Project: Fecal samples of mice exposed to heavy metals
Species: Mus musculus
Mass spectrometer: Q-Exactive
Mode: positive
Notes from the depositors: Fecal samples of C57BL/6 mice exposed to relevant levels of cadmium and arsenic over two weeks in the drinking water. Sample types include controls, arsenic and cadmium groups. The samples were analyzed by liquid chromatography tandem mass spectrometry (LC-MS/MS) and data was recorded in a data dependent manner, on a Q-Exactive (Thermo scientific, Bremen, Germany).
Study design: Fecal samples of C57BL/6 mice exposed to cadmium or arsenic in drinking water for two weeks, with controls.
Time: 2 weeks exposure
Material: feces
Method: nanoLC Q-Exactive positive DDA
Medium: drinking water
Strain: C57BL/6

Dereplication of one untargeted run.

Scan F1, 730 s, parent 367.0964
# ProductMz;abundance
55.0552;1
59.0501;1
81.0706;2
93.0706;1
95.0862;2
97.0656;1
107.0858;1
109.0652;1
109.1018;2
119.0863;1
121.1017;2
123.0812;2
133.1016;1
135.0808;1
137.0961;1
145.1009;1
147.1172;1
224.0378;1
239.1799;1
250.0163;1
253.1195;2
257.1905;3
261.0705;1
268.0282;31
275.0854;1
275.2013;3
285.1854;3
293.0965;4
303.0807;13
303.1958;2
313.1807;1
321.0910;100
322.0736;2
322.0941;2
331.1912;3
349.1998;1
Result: Likely formula C16H18N2O6S ([M+H]+, ion C16H19N2O6S+). Class: Carboxylic acids and derivatives.
Annotated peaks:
- m/z 321.0910 C15H17N2O4S+
- m/z 303.0807 C15H15N2O3S+
- m/z 268.0282 C11H10NO5S+

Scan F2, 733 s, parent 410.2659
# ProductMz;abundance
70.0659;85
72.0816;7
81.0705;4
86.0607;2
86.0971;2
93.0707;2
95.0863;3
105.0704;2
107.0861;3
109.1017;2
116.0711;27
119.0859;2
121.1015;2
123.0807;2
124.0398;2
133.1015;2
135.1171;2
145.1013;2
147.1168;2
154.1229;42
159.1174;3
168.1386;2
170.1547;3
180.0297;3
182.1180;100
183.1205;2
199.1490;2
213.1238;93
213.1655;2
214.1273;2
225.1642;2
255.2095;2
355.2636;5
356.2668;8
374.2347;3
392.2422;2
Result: Likely formula C21H35N3O5 ([M+H]+, ion C21H36N3O5+). Class: Polypeptides.
Annotated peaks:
- m/z 213.1238 C10H17N2O3+
- m/z 182.1180 C10H16NO2+
- m/z 154.1229 C9H16NO+
- m/z 116.0711 C5H10NO2+
- m/z 72.0816 C4H10N+
- m/z 70.0659 C4H8N+

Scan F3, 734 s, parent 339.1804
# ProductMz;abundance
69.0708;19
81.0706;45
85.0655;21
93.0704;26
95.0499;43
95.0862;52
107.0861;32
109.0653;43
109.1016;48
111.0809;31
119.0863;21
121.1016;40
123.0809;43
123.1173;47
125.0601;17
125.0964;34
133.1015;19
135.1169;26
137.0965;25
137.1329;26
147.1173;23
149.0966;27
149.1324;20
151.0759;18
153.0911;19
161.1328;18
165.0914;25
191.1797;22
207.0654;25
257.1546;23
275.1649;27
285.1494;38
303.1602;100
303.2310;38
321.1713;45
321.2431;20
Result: Likely formula C18H26O6 ([M+H]+, ion C18H27O6+).
Annotated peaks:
- m/z 321.1713 C18H25O5+
- m/z 303.1602 C18H23O4+
- m/z 285.1494 C18H21O3+
- m/z 275.1649 C17H23O3+
- m/z 257.1546 C17H21O2+
- m/z 207.0654 C11H11O4+
- m/z 191.1797 C14H23+
- m/z 165.0914 C10H13O2+
- m/z 161.1328 C12H17+
- m/z 153.0911 C9H13O2+
- m/z 151.0759 C9H11O2+
- m/z 149.1324 C11H17+
- m/z 149.0966 C10H13O+
- m/z 147.1173 C11H15+
- m/z 137.1329 C10H17+
- m/z 137.0965 C9H13O+
- m/z 135.1169 C10H15+
- m/z 133.1015 C10H13+
- m/z 125.0964 C8H13O+
- m/z 125.0601 C7H9O2+
- m/z 123.1173 C9H15+
- m/z 123.0809 C8H11O+
- m/z 121.1016 C9H13+
- m/z 119.0863 C9H11+
- m/z 111.0809 C7H11O+
- m/z 109.1016 C8H13+
- m/z 109.0653 C7H9O+
- m/z 107.0861 C8H11+
- m/z 95.0862 C7H11+
- m/z 95.0499 C6H7O+
- m/z 93.0704 C7H9+
- m/z 85.0655 C5H9O+
- m/z 81.0706 C6H9+
- m/z 69.0708 C5H9+

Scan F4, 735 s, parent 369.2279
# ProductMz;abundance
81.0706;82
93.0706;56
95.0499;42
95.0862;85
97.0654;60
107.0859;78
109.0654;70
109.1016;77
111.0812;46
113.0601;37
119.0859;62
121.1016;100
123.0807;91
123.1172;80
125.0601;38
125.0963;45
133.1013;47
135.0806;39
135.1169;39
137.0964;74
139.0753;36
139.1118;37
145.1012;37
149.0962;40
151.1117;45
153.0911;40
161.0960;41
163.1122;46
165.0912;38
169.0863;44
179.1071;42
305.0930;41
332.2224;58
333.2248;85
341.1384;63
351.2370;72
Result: The ion is C20H33O6+.
Annotated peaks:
- m/z 179.1071 C11H15O2+
- m/z 169.0863 C9H13O3+
- m/z 165.0912 C10H13O2+
- m/z 163.1122 C11H15O+
- m/z 161.0960 C11H13O+
- m/z 153.0911 C9H13O2+
- m/z 151.1117 C10H15O+
- m/z 149.0962 C10H13O+
- m/z 145.1012 C11H13+
- m/z 139.1118 C9H15O+
- m/z 139.0753 C8H11O2+
- m/z 137.0964 C9H13O+
- m/z 135.1169 C10H15+
- m/z 135.0806 C9H11O+
- m/z 133.1013 C10H13+
- m/z 125.0963 C8H13O+
- m/z 125.0601 C7H9O2+
- m/z 123.1172 C9H15+
- m/z 123.0807 C8H11O+
- m/z 121.1016 C9H13+
- m/z 119.0859 C9H11+
- m/z 113.0601 C6H9O2+
- m/z 111.0812 C7H11O+
- m/z 109.1016 C8H13+
- m/z 109.0654 C7H9O+
- m/z 107.0859 C8H11+
- m/z 97.0654 C6H9O+
- m/z 95.0862 C7H11+
- m/z 95.0499 C6H7O+
- m/z 93.0706 C7H9+
- m/z 81.0706 C6H9+

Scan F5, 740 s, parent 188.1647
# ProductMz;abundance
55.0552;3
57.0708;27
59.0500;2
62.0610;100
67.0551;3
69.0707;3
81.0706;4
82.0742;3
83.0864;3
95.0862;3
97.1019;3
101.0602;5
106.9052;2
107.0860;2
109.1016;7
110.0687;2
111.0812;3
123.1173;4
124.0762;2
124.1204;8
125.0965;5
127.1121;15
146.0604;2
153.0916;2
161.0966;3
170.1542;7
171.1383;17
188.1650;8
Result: Level 3: related to the [M+H]+ ion of N-lauroylethanolamine, CCCCCCCCCCCC(=O)NCCO, with -C4H8 (-56.0626 Da). That gives C10H21NO2 ([M+H]+). Treat the relationship as a lead only.
Annotated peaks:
- m/z 188.1650 C10H22NO2+ (precursor)
- m/z 171.1383 C10H19O2+
- m/z 170.1542 C10H20NO+
- m/z 127.1121 C8H15O+
- m/z 123.1173 C9H15+
- m/z 109.1016 C8H13+
- m/z 97.1019 C7H13+
- m/z 95.0862 C7H11+
- m/z 83.0864 C6H11+
- m/z 81.0706 C6H9+
- m/z 69.0707 C5H9+
- m/z 67.0551 C5H7+
- m/z 62.0610 C2H8NO+
- m/z 57.0708 C4H9+
- m/z 55.0552 C4H7+

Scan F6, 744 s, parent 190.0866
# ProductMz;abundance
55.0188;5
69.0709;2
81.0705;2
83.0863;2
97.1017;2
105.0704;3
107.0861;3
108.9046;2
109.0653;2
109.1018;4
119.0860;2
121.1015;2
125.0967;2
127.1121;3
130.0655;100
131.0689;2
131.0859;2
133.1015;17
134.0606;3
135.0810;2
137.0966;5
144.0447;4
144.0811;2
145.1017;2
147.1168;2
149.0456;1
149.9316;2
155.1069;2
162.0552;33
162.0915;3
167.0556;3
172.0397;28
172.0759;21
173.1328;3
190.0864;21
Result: Likely formula C11H11NO2 ([M+H]+, ion C11H12NO2+). Class: Indoles and derivatives.
Annotated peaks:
- m/z 190.0864 C11H12NO2+ (precursor)
- m/z 172.0759 C11H10NO+
- m/z 162.0552 C9H8NO2+
- m/z 130.0655 C9H8N+
- m/z 55.0188 C3H3O+
Ranked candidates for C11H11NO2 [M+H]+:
- Indole-3-propionic acid, O=C(O)CCc1c[nH]c2ccccc12 0.35
- not listed 0.65

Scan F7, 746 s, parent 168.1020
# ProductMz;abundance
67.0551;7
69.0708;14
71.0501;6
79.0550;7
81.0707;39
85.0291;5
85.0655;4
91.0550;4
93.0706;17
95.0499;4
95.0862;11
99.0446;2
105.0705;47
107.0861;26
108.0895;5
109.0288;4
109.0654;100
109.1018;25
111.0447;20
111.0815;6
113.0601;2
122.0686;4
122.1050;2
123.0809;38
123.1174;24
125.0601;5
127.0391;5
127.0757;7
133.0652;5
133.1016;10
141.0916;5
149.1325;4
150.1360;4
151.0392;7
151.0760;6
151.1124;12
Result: The ion is C9H14NO2+.
Annotated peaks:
- m/z 151.0760 C9H11O2+
- m/z 141.0916 C8H13O2+
- m/z 133.0652 C9H9O+
- m/z 127.0757 C7H11O2+
- m/z 125.0601 C7H9O2+
- m/z 123.0809 C8H11O+
- m/z 111.0815 C7H11O+
- m/z 111.0447 C6H7O2+
- m/z 109.1018 C8H13+
- m/z 109.0654 C7H9O+
- m/z 107.0861 C8H11+
- m/z 105.0705 C8H9+
- m/z 95.0862 C7H11+
- m/z 93.0706 C7H9+
- m/z 85.0291 C4H5O2+
- m/z 81.0707 C6H9+
- m/z 79.0550 C6H7+
- m/z 71.0501 C4H7O+
- m/z 69.0708 C5H9+
- m/z 67.0551 C5H7+
Ranked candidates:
- Azaspirodecanedione, O=C1CC2(CCCC2)CC(=O)N1 as [M+H]+ 0.08
- Hydrocinnamic acid, O=C(O)CCc1ccccc1 as [M+NH4]+ 0.06
- 2,5-Dihydrophenylalanine, NC(CC1=CCC=CC1)C(=O)O as [M+H]+ 0.03
- not listed 0.83

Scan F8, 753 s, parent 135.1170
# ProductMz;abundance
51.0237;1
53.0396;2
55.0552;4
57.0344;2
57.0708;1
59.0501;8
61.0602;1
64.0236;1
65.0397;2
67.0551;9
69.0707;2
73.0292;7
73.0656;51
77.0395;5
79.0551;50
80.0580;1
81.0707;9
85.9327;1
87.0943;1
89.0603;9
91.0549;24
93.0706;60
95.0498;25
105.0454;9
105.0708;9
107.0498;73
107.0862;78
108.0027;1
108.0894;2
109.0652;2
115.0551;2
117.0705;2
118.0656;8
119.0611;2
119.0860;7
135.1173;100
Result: The ion is C10H15+.
Annotated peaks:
- m/z 135.1173 C10H15+ (precursor)
- m/z 119.0860 C9H11+
- m/z 107.0862 C8H11+
- m/z 105.0708 C8H9+
- m/z 93.0706 C7H9+
- m/z 91.0549 C7H7+
- m/z 81.0707 C6H9+
- m/z 79.0551 C6H7+
- m/z 77.0395 C6H5+
- m/z 67.0551 C5H7+
- m/z 55.0552 C4H7+
